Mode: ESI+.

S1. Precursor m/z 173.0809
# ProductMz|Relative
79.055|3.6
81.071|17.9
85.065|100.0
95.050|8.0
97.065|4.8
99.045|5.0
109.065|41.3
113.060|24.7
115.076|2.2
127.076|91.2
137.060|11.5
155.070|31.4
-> Main product ions: 127.076 C7H11O2+, 85.065 C5H9O+. Likely formula C8H12O4 ([M+H]+, ion C8H13O4+). (p = 0.93). Elutes at 3.0 min.

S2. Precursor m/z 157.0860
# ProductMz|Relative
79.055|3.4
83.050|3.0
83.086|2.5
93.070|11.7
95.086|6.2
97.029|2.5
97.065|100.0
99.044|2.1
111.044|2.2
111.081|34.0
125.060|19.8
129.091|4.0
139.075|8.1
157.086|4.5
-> Assigned ions: 111.081 C7H11O+, 97.065 C6H9O+. Ion formula C8H13O3+; adduct and structure open. Likely class: Lactones. (p = 1.00). Elutes at 3.0 min.

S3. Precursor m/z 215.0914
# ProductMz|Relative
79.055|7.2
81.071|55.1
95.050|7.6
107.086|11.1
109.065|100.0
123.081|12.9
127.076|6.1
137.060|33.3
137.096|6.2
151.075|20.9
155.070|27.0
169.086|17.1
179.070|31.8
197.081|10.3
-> Peaks explained: 179.070 C10H11O3+, 137.060 C8H9O2+, 109.065 C7H9O+, 81.071 C6H9+. Ion formula C10H15O5+; adduct and structure open. (p = 1.00). Elutes at 3.1 min.

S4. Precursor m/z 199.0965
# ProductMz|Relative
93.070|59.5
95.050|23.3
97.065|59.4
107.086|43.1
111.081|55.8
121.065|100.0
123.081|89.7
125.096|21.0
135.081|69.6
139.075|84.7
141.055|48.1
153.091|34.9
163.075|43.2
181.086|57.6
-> Unassigned. Elutes at 3.1 min.

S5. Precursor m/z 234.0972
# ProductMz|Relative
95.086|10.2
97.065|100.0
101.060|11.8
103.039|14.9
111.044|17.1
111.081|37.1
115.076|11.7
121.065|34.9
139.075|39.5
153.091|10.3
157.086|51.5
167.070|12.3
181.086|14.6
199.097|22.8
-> Tentative composition C9H16NO6+. (p = 0.81). Elutes at 3.2 min.

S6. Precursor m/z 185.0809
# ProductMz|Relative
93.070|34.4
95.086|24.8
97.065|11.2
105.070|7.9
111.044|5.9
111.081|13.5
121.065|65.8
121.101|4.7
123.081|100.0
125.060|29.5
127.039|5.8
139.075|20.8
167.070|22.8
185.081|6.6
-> Fragments: 121.065 C8H9O+, 93.070 C7H9+. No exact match. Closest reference: Hydroxyphenyllactic acid, O=C(O)C(O)Cc1ccc(O)cc1 ([M+H]+ 183.0652), shifted by +2.0157 (+H2). (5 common, 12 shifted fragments) Likely C9H12O4, observed as [M+H]+. The link is tentative. Elutes at 3.2 min.

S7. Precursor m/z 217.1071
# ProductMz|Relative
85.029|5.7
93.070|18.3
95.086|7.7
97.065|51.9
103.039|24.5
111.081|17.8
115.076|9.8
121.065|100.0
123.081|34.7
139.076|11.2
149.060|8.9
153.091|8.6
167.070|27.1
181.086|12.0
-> Fragments: 121.065 C8H9O+, 97.065 C6H9O+. Likely formula C10H16O5 ([M+H]+, ion C10H17O5+). (p = 0.97). Elutes at 3.2 min.

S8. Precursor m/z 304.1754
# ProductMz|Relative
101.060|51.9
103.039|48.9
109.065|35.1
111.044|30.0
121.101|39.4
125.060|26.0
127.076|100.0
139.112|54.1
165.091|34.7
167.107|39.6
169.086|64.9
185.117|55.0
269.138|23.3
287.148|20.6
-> Main product ions: 185.117 C10H17O3+, 169.086 C9H13O3+, 139.112 C9H15O+, 127.076 C7H11O2+. Ion formula C14H26NO6+; adduct and structure open. (p = 1.00). Elutes at 3.3 min.

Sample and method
Source given for the study: environmental samples
Instrument: Q Exactive
Sample: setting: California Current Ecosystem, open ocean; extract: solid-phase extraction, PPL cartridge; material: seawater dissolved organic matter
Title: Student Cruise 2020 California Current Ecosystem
Keywords: DOM, Ocean, CCE
